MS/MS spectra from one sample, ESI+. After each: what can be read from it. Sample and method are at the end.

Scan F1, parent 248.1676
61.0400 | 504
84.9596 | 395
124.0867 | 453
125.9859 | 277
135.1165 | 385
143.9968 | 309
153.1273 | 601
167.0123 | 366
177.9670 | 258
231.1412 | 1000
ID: Composition C12H26NO2S+; not identified further. This ion alone may not settle the call. Confidence 0.95. It comes off at 3.5 min.
Fragment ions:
- 135.1165 C10H15+
- 153.1273 C10H17O+
- 231.1412 C12H23O2S+

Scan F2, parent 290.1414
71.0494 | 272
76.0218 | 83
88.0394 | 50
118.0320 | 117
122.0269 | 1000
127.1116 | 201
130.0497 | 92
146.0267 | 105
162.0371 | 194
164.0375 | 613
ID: Likely formula C13H23NO4S ([M+H]+, ion C13H24NO4S+). Likely class: Carboxylic acids and derivatives. Confidence 0.93. It comes off at 3.2 min.
Fragment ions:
- 71.0494 C4H7O+
- 76.0218 C2H6NS+
- 88.0394 C3H6NO2+
- 118.0320 C4H8NOS+
- 122.0269 C3H8NO2S+
- 127.1116 C8H15O+
- 130.0497 C5H8NO3+
- 146.0267 C5H8NO2S+
- 164.0375 C5H10NO3S+

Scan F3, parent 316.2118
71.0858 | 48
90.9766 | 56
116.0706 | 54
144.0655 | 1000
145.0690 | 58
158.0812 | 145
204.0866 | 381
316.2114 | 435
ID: Likely formula C16H29NO5 ([M+H]+, ion C16H30NO5+). Likely class: Carboxylic acids and derivatives. Confidence 0.99. It comes off at 3.4 min.
Fragment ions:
- 71.0858 C5H11+
- 116.0706 C5H10NO2+
- 144.0655 C6H10NO3+
- 158.0812 C7H12NO3+
- 204.0866 C8H14NO5+
- 316.2114 C16H30NO5+ precursor

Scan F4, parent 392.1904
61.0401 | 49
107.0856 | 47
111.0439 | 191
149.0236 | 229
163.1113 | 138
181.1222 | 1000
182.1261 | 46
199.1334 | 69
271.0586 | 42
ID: Likely formula C17H26O9 ([M+NH4]+, ion C17H30NO9+). Confidence 0.95. It comes off at 3.3 min.
Fragment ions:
- 107.0856 C8H11+
- 111.0439 C6H7O2+
- 149.0236 C8H5O3+
- 163.1113 C11H15O+
- 181.1222 C11H17O2+
- 199.1334 C11H19O3+

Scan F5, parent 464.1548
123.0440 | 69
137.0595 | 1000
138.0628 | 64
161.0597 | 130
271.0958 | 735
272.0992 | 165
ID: Likely formula C22H22O10 ([M+NH4]+, ion C22H26NO10+). Likely class: Isoflavonoids. Confidence 0.92. It comes off at 3.3 min.
Fragment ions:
- 123.0440 C7H7O2+
- 137.0595 C8H9O2+
- 161.0597 C10H9O2+
- 271.0958 C16H15O4+

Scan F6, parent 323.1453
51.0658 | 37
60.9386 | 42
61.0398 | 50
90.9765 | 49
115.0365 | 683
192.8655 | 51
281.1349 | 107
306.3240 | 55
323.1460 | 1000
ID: Not annotated. It comes off at 3.5 min.

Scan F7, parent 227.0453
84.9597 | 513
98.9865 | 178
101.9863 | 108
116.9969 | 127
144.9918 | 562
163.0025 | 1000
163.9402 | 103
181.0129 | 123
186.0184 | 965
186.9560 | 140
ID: No annotation. It comes off at 3.4 min.

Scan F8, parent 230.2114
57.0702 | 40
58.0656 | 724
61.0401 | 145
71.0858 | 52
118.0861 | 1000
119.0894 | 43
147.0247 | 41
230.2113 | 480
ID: Composition C13H28NO2+; not identified further. Confidence 1.00. It comes off at 3.5 min.
Chance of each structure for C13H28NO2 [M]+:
- (2-methoxy-2-oxoethyl)-dimethyl-octylazanium, CCCCCCCC[N+](C)(C)CC(=O)OC, p=0.25
- none of these, p=0.75
Fragment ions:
- 57.0702 C4H9+
- 58.0656 C3H8N+
- 71.0858 C5H11+
- 118.0861 C5H12NO2+
- 230.2113 C13H28NO2+ precursor

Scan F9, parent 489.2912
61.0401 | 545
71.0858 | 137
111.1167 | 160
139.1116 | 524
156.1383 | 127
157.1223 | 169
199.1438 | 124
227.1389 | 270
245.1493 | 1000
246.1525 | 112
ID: Composition C22H41N4O8+; not identified further. Likely class: Carboxylic acids and derivatives. Confidence 0.92. It comes off at 3.6 min.
Fragment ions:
- 71.0858 C5H11+
- 111.1167 C8H15+
- 139.1116 C9H15O+
- 156.1383 C9H18NO+
- 157.1223 C9H17O2+
- 199.1438 C10H19N2O2+
- 227.1389 C11H19N2O3+
- 245.1493 C11H21N2O4+

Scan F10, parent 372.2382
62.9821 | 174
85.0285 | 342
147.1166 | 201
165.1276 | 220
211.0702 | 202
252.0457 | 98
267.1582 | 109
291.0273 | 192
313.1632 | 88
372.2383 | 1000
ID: Level 3: CAR 12:2;O2 | C19H33NO6 | [M+H]+. It comes off at 3.3 min.
Fragment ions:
- 85.0285 C4H5O2+
- 147.1166 C11H15+
- 165.1276 C11H17O+
- 267.1582 C15H23O4+
- 313.1632 C16H25O6+
- 372.2383 C19H34NO6+ precursor

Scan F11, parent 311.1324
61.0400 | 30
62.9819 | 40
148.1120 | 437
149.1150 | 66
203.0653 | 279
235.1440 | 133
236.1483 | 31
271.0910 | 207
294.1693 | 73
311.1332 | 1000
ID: No annotation. It comes off at 3.4 min.

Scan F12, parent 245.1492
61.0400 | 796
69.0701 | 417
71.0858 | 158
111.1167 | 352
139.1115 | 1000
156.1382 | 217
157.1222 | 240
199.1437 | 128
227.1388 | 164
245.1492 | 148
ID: Composition C11H21N2O4+; not identified further. Likely class: Carboxylic acids and derivatives. Confidence 1.00. It comes off at 3.6 min.
Fragment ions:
- 69.0701 C5H9+
- 71.0858 C5H11+
- 111.1167 C8H15+
- 139.1115 C9H15O+
- 156.1382 C9H18NO+
- 157.1222 C9H17O2+
- 199.1437 C10H19N2O2+
- 227.1388 C11H19N2O3+
- 245.1492 C11H21N2O4+ precursor

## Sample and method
Species: Rattus norvegicus
MS platform: Q Exactive
Preparation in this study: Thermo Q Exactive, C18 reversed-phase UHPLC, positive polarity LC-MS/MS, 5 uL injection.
Study design: Rat plasma and urine were profiled by untargeted LC-MS/MS to study gut microbiome metabolites that are cleared by renal organic anion transporters. The runs include plasma and urine samples from rats, blanks, standard mixes, resuspension solvent and wash runs.
Material: urine
Method: C18 RP-UHPLC, Q Exactive, positive mode
Accession: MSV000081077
